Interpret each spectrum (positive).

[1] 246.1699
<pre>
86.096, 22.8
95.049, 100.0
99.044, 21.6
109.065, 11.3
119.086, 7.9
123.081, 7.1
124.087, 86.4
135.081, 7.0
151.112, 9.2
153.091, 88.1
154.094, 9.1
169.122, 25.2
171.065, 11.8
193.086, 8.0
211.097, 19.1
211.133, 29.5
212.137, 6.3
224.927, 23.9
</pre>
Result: The ion is C12H24NO4+. Confidence 1.00. It comes off at 125 s.
Peak formulas, by exact mass: m/z 95.049 C6H7O+ | m/z 99.044 C5H7O2+ | m/z 109.065 C7H9O+ | m/z 119.086 C9H11+ | m/z 123.081 C8H11O+ | m/z 135.081 C9H11O+ | m/z 151.112 C10H15O+ loss of C2H9NO3 | m/z 153.091 C9H13O2+ loss of C3H11NO2 | m/z 169.122 C10H17O2+ loss of C2H7NO2 | m/z 211.133 C12H19O3+ loss of H2O + NH3

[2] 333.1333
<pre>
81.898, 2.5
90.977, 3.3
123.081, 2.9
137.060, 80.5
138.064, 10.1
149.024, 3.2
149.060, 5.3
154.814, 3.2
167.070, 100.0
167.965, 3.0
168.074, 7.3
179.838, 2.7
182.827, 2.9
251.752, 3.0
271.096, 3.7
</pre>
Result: The ion is C18H21O6+. Confidence 1.00. It comes off at 128 s.
Peak formulas, by exact mass: m/z 137.060 C8H9O2+ | m/z 149.060 C9H9O2+ | m/z 167.070 C9H11O3+

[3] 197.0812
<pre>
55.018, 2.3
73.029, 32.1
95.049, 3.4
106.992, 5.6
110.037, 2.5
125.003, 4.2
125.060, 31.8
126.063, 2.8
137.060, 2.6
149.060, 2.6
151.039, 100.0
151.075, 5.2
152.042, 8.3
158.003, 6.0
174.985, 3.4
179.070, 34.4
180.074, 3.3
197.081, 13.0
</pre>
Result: Ion C10H13O4+, likely [M+H]+ of C10H12O4; structure open. Class: Organooxygen compounds. Confidence 0.99. It comes off at 129 s.
Peak formulas, by exact mass: m/z 73.029 C3H5O2+ | m/z 125.060 C7H9O2+ loss of C3H4O2 | m/z 151.039 C8H7O3+ loss of C2H6O | m/z 151.075 C9H11O2+ loss of CH2O2 | m/z 179.070 C10H11O3+ loss of H2O | m/z 197.081 C10H13O4+ (precursor)
Chance of each structure for C10H12O4 [M+H]+: beta-Hydroxypropiovanillone, COc1cc(C(=O)CCO)ccc1O: 0.12 | not listed: 0.88

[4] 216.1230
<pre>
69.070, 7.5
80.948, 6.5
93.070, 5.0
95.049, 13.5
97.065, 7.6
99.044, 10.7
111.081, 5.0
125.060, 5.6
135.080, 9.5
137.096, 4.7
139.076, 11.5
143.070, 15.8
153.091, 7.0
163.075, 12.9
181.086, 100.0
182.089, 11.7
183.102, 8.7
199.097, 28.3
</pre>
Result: The ion is C10H18NO4+. Confidence 1.00. It comes off at 131 s.
Peak formulas, by exact mass: m/z 69.070 C5H9+ | m/z 93.070 C7H9+ | m/z 95.049 C6H7O+ | m/z 97.065 C6H9O+ | m/z 99.044 C5H7O2+ | m/z 111.081 C7H11O+ | m/z 125.060 C7H9O2+ loss of C3H9NO2 | m/z 135.080 C9H11O+ loss of CH7NO3 | m/z 137.096 C9H13O+ loss of CH5NO3 | m/z 139.076 C8H11O2+ loss of C2H7NO2 | m/z 143.070 C7H11O3+ loss of C3H7NO | m/z 153.091 C9H13O2+ loss of CH5NO2 | m/z 163.075 C10H11O2+ loss of 2 H2O + NH3 | m/z 181.086 C10H13O3+ loss of H2O + NH3 | m/z 199.097 C10H15O4+ loss of NH3

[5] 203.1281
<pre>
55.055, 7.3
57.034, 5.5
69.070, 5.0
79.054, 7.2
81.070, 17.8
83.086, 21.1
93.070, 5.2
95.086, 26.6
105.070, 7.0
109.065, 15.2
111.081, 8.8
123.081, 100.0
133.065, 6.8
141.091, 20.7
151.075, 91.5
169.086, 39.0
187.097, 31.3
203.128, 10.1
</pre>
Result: The ion is C10H19O4+. Confidence 0.98. It comes off at 131 s.
Peak formulas, by exact mass: m/z 55.055 C4H7+ | m/z 57.034 C3H5O+ | m/z 69.070 C5H9+ | m/z 79.054 C6H7+ | m/z 81.070 C6H9+ | m/z 83.086 C6H11+ | m/z 93.070 C7H9+ | m/z 95.086 C7H11+ | m/z 105.070 C8H9+ loss of C2H10O4 | m/z 109.065 C7H9O+ loss of C3H10O3 | m/z 111.081 C7H11O+ loss of C3H8O3 | m/z 123.081 C8H11O+ loss of C2H8O3 | m/z 133.065 C9H9O+ loss of CH10O3 | m/z 141.091 C8H13O2+ loss of C2H6O2 | m/z 151.075 C9H11O2+ loss of CH8O2 | m/z 169.086 C9H13O3+ loss of CH6O | m/z 187.097 C9H15O4+ loss of CH4 | m/z 203.128 C10H19O4+ (precursor)

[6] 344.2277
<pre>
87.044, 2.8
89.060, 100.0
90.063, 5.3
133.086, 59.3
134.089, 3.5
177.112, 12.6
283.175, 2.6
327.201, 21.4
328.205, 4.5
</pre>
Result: C14H30O8, seen as [M+NH4]+; assigned to heptaethylene glycol, OCCOCCOCCOCCOCCOCCOCCO. Confidence 0.96. It comes off at 132 s.
Peak formulas, by exact mass: m/z 89.060 C4H9O2+ (*CCOCCO) | m/z 133.086 C6H13O3+ (*CCOCCOCCO) | m/z 177.112 C8H17O4+ (*CCOCCOCCOCCO) | m/z 327.201 C14H31O8+ loss of NH3
Chance of each structure for C14H30O8 [M+NH4]+: heptaethylene glycol, OCCOCCOCCOCCOCCOCCOCCO: 0.96 | not listed: 0.04

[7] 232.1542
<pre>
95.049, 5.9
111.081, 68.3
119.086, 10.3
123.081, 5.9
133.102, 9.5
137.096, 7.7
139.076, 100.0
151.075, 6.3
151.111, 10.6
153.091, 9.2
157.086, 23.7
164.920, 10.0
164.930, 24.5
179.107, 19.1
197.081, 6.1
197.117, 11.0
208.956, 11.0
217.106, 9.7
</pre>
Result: Ion C11H22NO4+, likely [M+NH4]+ of C11H18O4; structure open. Confidence 0.95. It comes off at 132 s.
Peak formulas, by exact mass: m/z 95.049 C6H7O+ | m/z 111.081 C7H11O+ | m/z 119.086 C9H11+ | m/z 123.081 C8H11O+ | m/z 133.102 C10H13+ loss of CH9NO4 | m/z 137.096 C9H13O+ loss of C2H9NO3 | m/z 139.076 C8H11O2+ loss of C3H11NO2 | m/z 151.075 C9H11O2+ loss of C2H11NO2 | m/z 151.111 C10H15O+ loss of CH7NO3 | m/z 153.091 C9H13O2+ loss of C2H9NO2 | m/z 157.086 C8H13O3+ loss of C3H9NO | m/z 179.107 C11H15O2+ loss of 2 H2O + NH3 | m/z 197.117 C11H17O3+ loss of H2O + NH3
Chance of each structure for C11H18O4 [M+NH4]+: 8-oxo-8-prop-2-enoxyoctanoic acid, C=CCOC(=O)CCCCCCC(=O)O: 0.08 | 1,5-dioxacyclotridecane-6,13-dione, O=C1CCCCCCC(=O)OCCCO1: 0.08 | 2-methyl-1,4-dioxacyclododecane-5,12-dione, CC1COC(=O)CCCCCCC(=O)O1: 0.05 | not listed: 0.79

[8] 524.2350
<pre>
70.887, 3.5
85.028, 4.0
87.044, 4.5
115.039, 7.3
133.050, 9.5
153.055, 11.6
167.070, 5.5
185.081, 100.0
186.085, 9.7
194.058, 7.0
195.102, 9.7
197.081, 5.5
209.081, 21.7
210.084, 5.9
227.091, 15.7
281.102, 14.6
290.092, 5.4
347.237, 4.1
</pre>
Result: Ion C22H38NO13+, likely [M+NH4]+ of C22H34O13; structure open. Confidence 0.97. It comes off at 134 s.
Peak formulas, by exact mass: m/z 87.044 C4H7O2+ | m/z 115.039 C5H7O3+ | m/z 133.050 C5H9O4+ | m/z 153.055 C8H9O3+ | m/z 167.070 C9H11O3+ | m/z 185.081 C9H13O4+ | m/z 195.102 C11H15O3+ | m/z 197.081 C10H13O4+ | m/z 209.081 C11H13O4+ | m/z 227.091 C11H15O5+ | m/z 281.102 C14H17O6+

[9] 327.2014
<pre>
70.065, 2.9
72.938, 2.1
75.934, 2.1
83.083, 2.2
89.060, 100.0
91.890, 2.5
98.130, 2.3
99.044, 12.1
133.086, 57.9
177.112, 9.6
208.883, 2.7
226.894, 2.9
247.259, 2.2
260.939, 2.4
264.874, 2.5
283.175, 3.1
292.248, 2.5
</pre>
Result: C14H30O8, seen as [M+H]+; assigned to heptaethylene glycol, OCCOCCOCCOCCOCCOCCOCCO. Class: Organooxygen compounds. Confidence 0.98. It comes off at 134 s.
Peak formulas, by exact mass: m/z 89.060 C4H9O2+ (*CCOCCO) | m/z 99.044 C5H7O2+ | m/z 133.086 C6H13O3+ (*CCOCCOCCO) | m/z 177.112 C8H17O4+ (*CCOCCOCCOCCO)
Chance of each structure for C14H30O8 [M+H]+: heptaethylene glycol, OCCOCCOCCOCCOCCOCCOCCO: 0.98 | not listed: 0.02

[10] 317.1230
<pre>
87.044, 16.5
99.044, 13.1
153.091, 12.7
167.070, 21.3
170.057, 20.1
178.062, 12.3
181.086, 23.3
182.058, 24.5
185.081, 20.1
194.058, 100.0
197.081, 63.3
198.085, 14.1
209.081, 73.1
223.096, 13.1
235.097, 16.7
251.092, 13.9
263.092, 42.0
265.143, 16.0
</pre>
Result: Ion C14H21O8+, likely [M+H]+ of C14H20O8; structure open. Confidence 0.92. It comes off at 134 s.
Peak formulas, by exact mass: m/z 87.044 C4H7O2+ | m/z 99.044 C5H7O2+ | m/z 153.091 C9H13O2+ | m/z 167.070 C9H11O3+ | m/z 170.057 C8H10O4+• | m/z 178.062 C10H10O3+• | m/z 181.086 C10H13O3+ | m/z 182.058 C9H10O4+• | m/z 185.081 C9H13O4+ | m/z 194.058 C10H10O4+• | m/z 197.081 C10H13O4+ | m/z 209.081 C11H13O4+ | m/z 223.096 C12H15O4+ loss of C2H6O4 | m/z 235.097 C13H15O4+ loss of CH6O4 | m/z 251.092 C13H15O5+ loss of CH6O3 | m/z 263.092 C14H15O5+ loss of 3 H2O

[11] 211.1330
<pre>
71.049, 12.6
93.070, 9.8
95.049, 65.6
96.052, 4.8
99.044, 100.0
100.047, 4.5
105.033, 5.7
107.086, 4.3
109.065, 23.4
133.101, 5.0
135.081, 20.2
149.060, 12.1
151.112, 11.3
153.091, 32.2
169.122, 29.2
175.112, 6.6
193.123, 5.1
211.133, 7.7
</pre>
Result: The ion is C12H19O3+. Confidence 1.00. It comes off at 136 s.
Peak formulas, by exact mass: m/z 71.049 C4H7O+ | m/z 93.070 C7H9+ | m/z 95.049 C6H7O+ | m/z 99.044 C5H7O2+ | m/z 105.033 C7H5O+ | m/z 107.086 C8H11+ | m/z 109.065 C7H9O+ | m/z 133.101 C10H13+ loss of C2H6O3 | m/z 135.081 C9H11O+ loss of C3H8O2 | m/z 149.060 C9H9O2+ loss of C3H10O | m/z 151.112 C10H15O+ loss of C2H4O2 | m/z 153.091 C9H13O2+ loss of C3H6O | m/z 169.122 C10H17O2+ loss of C2H2O | m/z 175.112 C12H15O+ loss of 2 H2O | m/z 193.123 C12H17O2+ loss of H2O | m/z 211.133 C12H19O3+ (precursor)

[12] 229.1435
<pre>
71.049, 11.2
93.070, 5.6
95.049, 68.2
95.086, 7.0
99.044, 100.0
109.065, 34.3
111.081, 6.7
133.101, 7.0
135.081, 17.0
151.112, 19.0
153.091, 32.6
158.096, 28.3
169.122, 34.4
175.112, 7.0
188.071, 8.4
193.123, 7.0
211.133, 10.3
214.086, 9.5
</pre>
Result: Ion C12H21O4+, likely [M+H]+ of C12H20O4; structure open. Confidence 0.96. It comes off at 137 s.
Peak formulas, by exact mass: m/z 71.049 C4H7O+ | m/z 93.070 C7H9+ | m/z 95.049 C6H7O+ | m/z 95.086 C7H11+ | m/z 99.044 C5H7O2+ | m/z 109.065 C7H9O+ | m/z 111.081 C7H11O+ | m/z 133.101 C10H13+ loss of C2H8O4 | m/z 135.081 C9H11O+ loss of C3H10O3 | m/z 151.112 C10H15O+ loss of C2H6O3 | m/z 153.091 C9H13O2+ loss of C3H8O2 | m/z 169.122 C10H17O2+ loss of C2H4O2 | m/z 175.112 C12H15O+ loss of 3 H2O | m/z 193.123 C12H17O2+ loss of 2 H2O | m/z 211.133 C12H19O3+ loss of H2O
Chance of each structure for C12H20O4 [M+H]+: 11-hydroxydodecane-2,5,8-trione, CC(=O)CCC(=O)CCC(=O)CCC(C)O: 0.10 | not listed: 0.90

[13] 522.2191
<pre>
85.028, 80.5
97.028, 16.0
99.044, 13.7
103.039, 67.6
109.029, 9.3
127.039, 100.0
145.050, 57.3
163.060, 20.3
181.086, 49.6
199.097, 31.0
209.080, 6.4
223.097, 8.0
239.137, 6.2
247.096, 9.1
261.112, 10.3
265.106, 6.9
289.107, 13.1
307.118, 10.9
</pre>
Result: Ion C22H36NO13+, likely [M+NH4]+ of C22H32O13; structure open. Confidence 0.98. It comes off at 143 s.
Peak formulas, by exact mass: m/z 85.028 C4H5O2+ | m/z 97.028 C5H5O2+ | m/z 99.044 C5H7O2+ | m/z 103.039 C4H7O3+ | m/z 109.029 C6H5O2+ | m/z 127.039 C6H7O3+ | m/z 145.050 C6H9O4+ | m/z 163.060 C6H11O5+ | m/z 181.086 C10H13O3+ | m/z 199.097 C10H15O4+ | m/z 223.097 C12H15O4+ | m/z 247.096 C14H15O4+ | m/z 261.112 C15H17O4+

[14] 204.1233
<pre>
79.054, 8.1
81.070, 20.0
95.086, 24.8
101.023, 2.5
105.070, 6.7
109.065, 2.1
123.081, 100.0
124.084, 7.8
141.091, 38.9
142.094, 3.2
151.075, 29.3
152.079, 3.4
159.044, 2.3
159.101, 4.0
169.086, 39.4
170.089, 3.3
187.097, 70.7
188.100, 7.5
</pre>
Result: Ion C9H18NO4+, likely [M+NH4]+ of C9H14O4; structure open. Confidence 0.98. It comes off at 144 s.
Peak formulas, by exact mass: m/z 79.054 C6H7+ | m/z 81.070 C6H9+ | m/z 95.086 C7H11+ | m/z 105.070 C8H9+ loss of CH9NO4 | m/z 123.081 C8H11O+ loss of CH7NO3 | m/z 141.091 C8H13O2+ loss of CH5NO2 | m/z 151.075 C9H11O2+ loss of 2 H2O + NH3 | m/z 159.101 C8H15O3+ loss of CH3NO | m/z 169.086 C9H13O3+ loss of H2O + NH3 | m/z 187.097 C9H15O4+ loss of NH3

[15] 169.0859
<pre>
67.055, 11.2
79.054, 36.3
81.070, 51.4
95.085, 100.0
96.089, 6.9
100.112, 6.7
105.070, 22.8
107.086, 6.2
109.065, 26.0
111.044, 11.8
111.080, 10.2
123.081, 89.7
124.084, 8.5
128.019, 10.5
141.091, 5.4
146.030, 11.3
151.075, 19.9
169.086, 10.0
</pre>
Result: The ion is C9H13O3+. Confidence 1.00. Co-elutes with scan 14, which gives this ion as a fragment: possibly formed in the source. It comes off at 144 s.
Peak formulas, by exact mass: m/z 67.055 C5H7+ | m/z 79.054 C6H7+ loss of C3H6O3 | m/z 81.070 C6H9+ loss of C3H4O3 | m/z 95.085 C7H11+ loss of C2H2O3 | m/z 105.070 C8H9+ loss of CH2O2 + H2O | m/z 107.086 C8H11+ loss of CH2O3 | m/z 109.065 C7H9O+ loss of C2H4O2 | m/z 111.044 C6H7O2+ loss of C3H6O | m/z 111.080 C7H11O+ loss of C2H2O2 | m/z 123.081 C8H11O+ loss of CH2O2 | m/z 141.091 C8H13O2+ loss of CO | m/z 151.075 C9H11O2+ loss of H2O | m/z 169.086 C9H13O3+ (precursor)

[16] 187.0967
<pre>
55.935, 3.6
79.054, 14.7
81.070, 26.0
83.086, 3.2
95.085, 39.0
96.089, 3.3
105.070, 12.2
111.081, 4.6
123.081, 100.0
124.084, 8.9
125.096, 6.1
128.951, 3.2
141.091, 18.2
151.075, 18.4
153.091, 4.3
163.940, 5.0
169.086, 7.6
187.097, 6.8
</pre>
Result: The ion is C9H15O4+. Confidence 1.00. It comes off at 148 s.
Peak formulas, by exact mass: m/z 79.054 C6H7+ | m/z 81.070 C6H9+ | m/z 95.085 C7H11+ loss of C2H4O4 | m/z 105.070 C8H9+ loss of CH6O4 | m/z 111.081 C7H11O+ loss of C2H4O3 | m/z 123.081 C8H11O+ loss of CH2O2 + H2O | m/z 125.096 C8H13O+ loss of CH2O3 | m/z 141.091 C8H13O2+ loss of CH2O2 | m/z 151.075 C9H11O2+ loss of 2 H2O | m/z 169.086 C9H13O3+ loss of H2O | m/z 187.097 C9H15O4+ (precursor)

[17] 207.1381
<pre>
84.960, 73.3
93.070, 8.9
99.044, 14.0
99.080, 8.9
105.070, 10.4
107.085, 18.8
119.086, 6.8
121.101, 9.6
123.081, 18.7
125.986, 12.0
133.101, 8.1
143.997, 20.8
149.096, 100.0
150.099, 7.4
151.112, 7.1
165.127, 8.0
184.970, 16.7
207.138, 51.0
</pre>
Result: The ion is C13H19O2+. Confidence 1.00. It comes off at 150 s.
Peak formulas, by exact mass: m/z 93.070 C7H9+ | m/z 99.044 C5H7O2+ | m/z 99.080 C6H11O+ | m/z 105.070 C8H9+ | m/z 107.085 C8H11+ | m/z 119.086 C9H11+ loss of C4H8O2 | m/z 121.101 C9H13+ loss of C4H6O2 | m/z 123.081 C8H11O+ loss of C5H8O | m/z 133.101 C10H13+ loss of C3H6O2 | m/z 149.096 C10H13O+ loss of C3H6O | m/z 151.112 C10H15O+ loss of C3H4O | m/z 165.127 C11H17O+ loss of C2H2O | m/z 207.138 C13H19O2+ (precursor)

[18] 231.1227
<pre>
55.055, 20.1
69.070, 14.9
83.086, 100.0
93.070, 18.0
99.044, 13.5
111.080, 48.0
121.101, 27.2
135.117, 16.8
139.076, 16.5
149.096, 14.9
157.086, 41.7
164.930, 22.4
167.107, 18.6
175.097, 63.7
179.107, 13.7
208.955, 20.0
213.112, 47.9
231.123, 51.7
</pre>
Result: Ion C11H19O5+, likely [M+H]+ of C11H18O5; structure open. Confidence 0.86. It comes off at 154 s.
Peak formulas, by exact mass: m/z 55.055 C4H7+ | m/z 69.070 C5H9+ | m/z 83.086 C6H11+ | m/z 93.070 C7H9+ | m/z 99.044 C5H7O2+ | m/z 111.080 C7H11O+ | m/z 121.101 C9H13+ | m/z 135.117 C10H15+ loss of CH4O5 | m/z 139.076 C8H11O2+ loss of C3H8O3 | m/z 149.096 C10H13O+ loss of CH6O4 | m/z 157.086 C8H13O3+ loss of C3H6O2 | m/z 167.107 C10H15O2+ loss of CH2O2 + H2O | m/z 175.097 C8H15O4+ loss of C3H4O | m/z 213.112 C11H17O4+ loss of H2O | m/z 231.123 C11H19O5+ (precursor)
Chance of each structure for C11H18O5 [M+H]+: 8-(oxiran-2-ylmethoxy)-8-oxooctanoic acid, O=C(O)CCCCCCC(=O)OCC1CO1: 0.28 | not listed: 0.72

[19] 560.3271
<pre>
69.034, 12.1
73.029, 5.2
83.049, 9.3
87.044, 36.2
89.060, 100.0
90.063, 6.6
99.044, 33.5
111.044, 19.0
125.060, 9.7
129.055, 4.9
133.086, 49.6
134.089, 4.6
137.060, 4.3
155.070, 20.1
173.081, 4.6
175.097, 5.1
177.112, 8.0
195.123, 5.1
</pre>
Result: Ion C24H50NO13+, likely [M+NH4]+ of C24H46O13; structure open. Confidence 0.98. It comes off at 158 s.
Peak formulas, by exact mass: m/z 69.034 C4H5O+ | m/z 73.029 C3H5O2+ | m/z 83.049 C5H7O+ | m/z 87.044 C4H7O2+ | m/z 89.060 C4H9O2+ | m/z 99.044 C5H7O2+ | m/z 111.044 C6H7O2+ | m/z 125.060 C7H9O2+ | m/z 129.055 C6H9O3+ | m/z 133.086 C6H13O3+ | m/z 137.060 C8H9O2+ | m/z 155.070 C8H11O3+ | m/z 173.081 C8H13O4+ | m/z 175.097 C8H15O4+ | m/z 177.112 C8H17O4+ | m/z 195.123 C8H19O5+

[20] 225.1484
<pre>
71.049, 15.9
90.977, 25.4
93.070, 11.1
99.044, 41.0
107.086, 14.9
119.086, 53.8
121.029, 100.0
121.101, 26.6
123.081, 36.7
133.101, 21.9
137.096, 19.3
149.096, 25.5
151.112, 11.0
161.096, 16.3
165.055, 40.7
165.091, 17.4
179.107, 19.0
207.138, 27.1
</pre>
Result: The ion is C13H21O3+. Confidence 1.00. It comes off at 159 s.
Peak formulas, by exact mass: m/z 71.049 C4H7O+ | m/z 93.070 C7H9+ | m/z 99.044 C5H7O2+ | m/z 107.086 C8H11+ | m/z 119.086 C9H11+ | m/z 121.029 C7H5O2+ | m/z 121.101 C9H13+ | m/z 123.081 C8H11O+ | m/z 133.101 C10H13+ loss of C3H8O3 | m/z 137.096 C9H13O+ loss of C4H8O2 | m/z 149.096 C10H13O+ loss of C3H8O2 | m/z 151.112 C10H15O+ loss of C3H6O2 | m/z 161.096 C11H13O+ loss of C2H8O2 | m/z 165.091 C10H13O2+ loss of C3H8O | m/z 179.107 C11H15O2+ loss of C2H6O | m/z 207.138 C13H19O2+ loss of H2O

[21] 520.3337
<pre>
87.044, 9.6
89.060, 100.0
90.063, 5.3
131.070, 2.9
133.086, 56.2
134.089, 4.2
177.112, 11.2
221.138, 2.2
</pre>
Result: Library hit: undecaethylene glycol; C22H46O12; [M+NH4]+; OCCOCCOCCOCCOCCOCCOCCOCCOCCOCCOCCO. Belongs to Organooxygen compounds. It comes off at 160 s.
Peak formulas, by exact mass: m/z 87.044 C4H7O2+ | m/z 89.060 C4H9O2+ (*CCOCCO) | m/z 131.070 C6H11O3+ | m/z 133.086 C6H13O3+ (*CCOCCOCCO) | m/z 177.112 C8H17O4+ (*CCOCCOCCOCCO) | m/z 221.138 C10H21O5+ (*CCOCCOCCOCCOCCO)

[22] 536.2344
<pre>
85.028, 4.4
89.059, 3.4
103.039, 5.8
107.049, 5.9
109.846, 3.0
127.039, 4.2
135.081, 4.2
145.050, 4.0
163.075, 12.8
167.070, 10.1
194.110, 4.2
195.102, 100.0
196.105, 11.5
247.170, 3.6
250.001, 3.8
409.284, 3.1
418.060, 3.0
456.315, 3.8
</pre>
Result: Ion C23H38NO13+, likely [M+NH4]+ of C23H34O13; structure open. Confidence 0.98. It comes off at 161 s.
Peak formulas, by exact mass: m/z 85.028 C4H5O2+ | m/z 103.039 C4H7O3+ | m/z 107.049 C7H7O+ | m/z 127.039 C6H7O3+ | m/z 135.081 C9H11O+ | m/z 145.050 C6H9O4+ | m/z 163.075 C10H11O2+ | m/z 167.070 C9H11O3+ | m/z 195.102 C11H15O3+

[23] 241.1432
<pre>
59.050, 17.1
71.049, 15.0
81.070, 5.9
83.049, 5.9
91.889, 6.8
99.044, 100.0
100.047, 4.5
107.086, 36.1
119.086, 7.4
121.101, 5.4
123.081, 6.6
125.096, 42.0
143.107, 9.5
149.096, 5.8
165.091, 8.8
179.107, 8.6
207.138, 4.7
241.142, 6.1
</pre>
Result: Ion C13H21O4+, likely [M+H]+ of C13H20O4; structure open. Confidence 0.86. It comes off at 162 s.
Peak formulas, by exact mass: m/z 59.050 C3H7O+ | m/z 71.049 C4H7O+ | m/z 81.070 C6H9+ | m/z 83.049 C5H7O+ | m/z 99.044 C5H7O2+ | m/z 107.086 C8H11+ | m/z 119.086 C9H11+ | m/z 121.101 C9H13+ | m/z 123.081 C8H11O+ | m/z 125.096 C8H13O+ | m/z 143.107 C8H15O2+ loss of C5H6O2 | m/z 149.096 C10H13O+ loss of C3H8O3 | m/z 165.091 C10H13O2+ loss of C3H8O2 | m/z 179.107 C11H15O2+ loss of C2H6O2 | m/z 241.142 C13H21O4+ (precursor)
Chance of each structure for C13H20O4 [M+H]+: 6,6-dimethylundecane-2,5,7,10-tetrone, CC(=O)CCC(=O)C(C)(C)C(=O)CCC(C)=O (in silico): 0.13 | tridecane-2,5,9,12-tetrone, CC(=O)CCC(=O)CCCC(=O)CCC(C)=O: 0.08 | CC12CCC3(OO1)C(C)(C)CCC(=O)C3(C)O2: 0.03 | not listed: 0.76

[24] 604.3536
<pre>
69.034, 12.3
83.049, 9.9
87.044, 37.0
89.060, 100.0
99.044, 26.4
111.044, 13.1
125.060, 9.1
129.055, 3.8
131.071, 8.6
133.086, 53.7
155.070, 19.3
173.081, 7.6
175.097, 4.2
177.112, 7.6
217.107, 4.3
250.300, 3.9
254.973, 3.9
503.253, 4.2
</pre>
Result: Ion C26H54NO14+, likely [M+NH4]+ of C26H50O14; structure open. Confidence 0.94. It comes off at 163 s.
Peak formulas, by exact mass: m/z 69.034 C4H5O+ | m/z 83.049 C5H7O+ | m/z 87.044 C4H7O2+ | m/z 89.060 C4H9O2+ | m/z 99.044 C5H7O2+ | m/z 111.044 C6H7O2+ | m/z 125.060 C7H9O2+ | m/z 131.071 C6H11O3+ | m/z 133.086 C6H13O3+ | m/z 155.070 C8H11O3+ | m/z 173.081 C8H13O4+ | m/z 175.097 C8H15O4+ | m/z 177.112 C8H17O4+ | m/z 217.107 C10H17O5+

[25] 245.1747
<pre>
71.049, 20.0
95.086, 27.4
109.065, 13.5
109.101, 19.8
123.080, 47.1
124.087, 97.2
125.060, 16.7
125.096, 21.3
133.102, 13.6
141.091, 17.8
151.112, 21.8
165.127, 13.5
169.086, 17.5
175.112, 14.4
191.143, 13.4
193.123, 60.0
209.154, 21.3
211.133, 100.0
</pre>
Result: Ion C13H25O4+, likely [M+H]+ of C13H24O4; structure open. Confidence 0.90. It comes off at 163 s.
Peak formulas, by exact mass: m/z 71.049 C4H7O+ | m/z 95.086 C7H11+ | m/z 109.065 C7H9O+ | m/z 109.101 C8H13+ | m/z 123.080 C8H11O+ | m/z 125.060 C7H9O2+ | m/z 125.096 C8H13O+ | m/z 133.102 C10H13+ | m/z 141.091 C8H13O2+ | m/z 151.112 C10H15O+ loss of C3H10O3 | m/z 165.127 C11H17O+ loss of C2H8O3 | m/z 175.112 C12H15O+ loss of CH10O3 | m/z 191.143 C13H19O+ loss of 3 H2O | m/z 193.123 C12H17O2+ loss of CH8O2 | m/z 209.154 C13H21O2+ loss of 2 H2O | m/z 211.133 C12H19O3+ loss of CH6O

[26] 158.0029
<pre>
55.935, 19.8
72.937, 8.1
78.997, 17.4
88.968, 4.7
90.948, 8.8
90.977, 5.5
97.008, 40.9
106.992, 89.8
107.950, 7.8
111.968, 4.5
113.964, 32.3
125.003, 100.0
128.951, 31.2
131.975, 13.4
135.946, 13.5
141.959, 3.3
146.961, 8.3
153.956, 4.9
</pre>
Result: No confident match or formula. It comes off at 164 s.

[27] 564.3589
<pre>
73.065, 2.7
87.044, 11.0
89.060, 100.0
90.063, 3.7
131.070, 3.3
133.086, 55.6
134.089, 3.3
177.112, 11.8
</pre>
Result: Formula C24H50O13, ion [M+NH4]+. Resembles dodecaethylene glycol (OCCOCCOCCOCCOCCOCCOCCOCCOCCOCCOCCOCCO) but not peak for peak; possibly an isomer. It comes off at 164 s.
Peak formulas, by exact mass: m/z 73.065 C4H9O+ | m/z 87.044 C4H7O2+ | m/z 89.060 C4H9O2+ | m/z 131.070 C6H11O3+ | m/z 133.086 C6H13O3+ | m/z 177.112 C8H17O4+

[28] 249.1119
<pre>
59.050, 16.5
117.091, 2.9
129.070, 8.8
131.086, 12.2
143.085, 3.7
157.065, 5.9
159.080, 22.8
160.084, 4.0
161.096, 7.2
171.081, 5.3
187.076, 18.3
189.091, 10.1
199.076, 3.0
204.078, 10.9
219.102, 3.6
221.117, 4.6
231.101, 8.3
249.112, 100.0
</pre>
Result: The ion is C14H17O4+. Confidence 1.00. It comes off at 165 s.
Peak formulas, by exact mass: m/z 59.050 C3H7O+ | m/z 117.091 C6H13O2+ | m/z 129.070 C10H9+ | m/z 131.086 C10H11+ | m/z 143.085 C11H11+ | m/z 157.065 C11H9O+ loss of C3H8O3 | m/z 159.080 C11H11O+ loss of C3H6O3 | m/z 161.096 C11H13O+ loss of C3H4O3 | m/z 171.081 C12H11O+ loss of C2H6O3 | m/z 187.076 C12H11O2+ loss of C2H6O2 | m/z 189.091 C12H13O2+ loss of C2H4O2 | m/z 199.076 C13H11O2+ loss of CH6O2 | m/z 204.078 C12H12O3+• | m/z 219.102 C13H15O3+ loss of CH2O | m/z 221.117 C13H17O3+ loss of CO | m/z 231.101 C14H15O3+ loss of H2O | m/z 249.112 C14H17O4+ (precursor)

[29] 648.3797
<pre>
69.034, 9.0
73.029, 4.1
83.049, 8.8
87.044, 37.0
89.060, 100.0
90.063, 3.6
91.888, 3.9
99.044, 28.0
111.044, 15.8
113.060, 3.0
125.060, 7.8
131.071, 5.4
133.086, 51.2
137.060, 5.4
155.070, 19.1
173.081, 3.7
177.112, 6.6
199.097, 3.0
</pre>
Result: Ion C28H58NO15+, likely [M+NH4]+ of C28H54O15; structure open. Confidence 0.94. It comes off at 167 s.
Peak formulas, by exact mass: m/z 69.034 C4H5O+ | m/z 73.029 C3H5O2+ | m/z 83.049 C5H7O+ | m/z 87.044 C4H7O2+ | m/z 89.060 C4H9O2+ | m/z 99.044 C5H7O2+ | m/z 111.044 C6H7O2+ | m/z 125.060 C7H9O2+ | m/z 131.071 C6H11O3+ | m/z 133.086 C6H13O3+ | m/z 137.060 C8H9O2+ | m/z 155.070 C8H11O3+ | m/z 177.112 C8H17O4+
Chance of each structure for C28H54O15 [M+NH4]+: OCCOCCOCCOCCOCCOCCOC1COC2C(OCCOCCOCCOCCOCCO)COC12 (in silico): 0.14 | not listed: 0.86

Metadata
Sample origin: Homo sapiens
MS platform: Q Exactive
Preparation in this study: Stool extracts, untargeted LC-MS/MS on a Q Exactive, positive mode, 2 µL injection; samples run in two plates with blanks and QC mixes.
Material: stool
Method: positive mode, Q Exactive
Clinical group: schizophrenia
Dataset: Schizophrenia and aging study
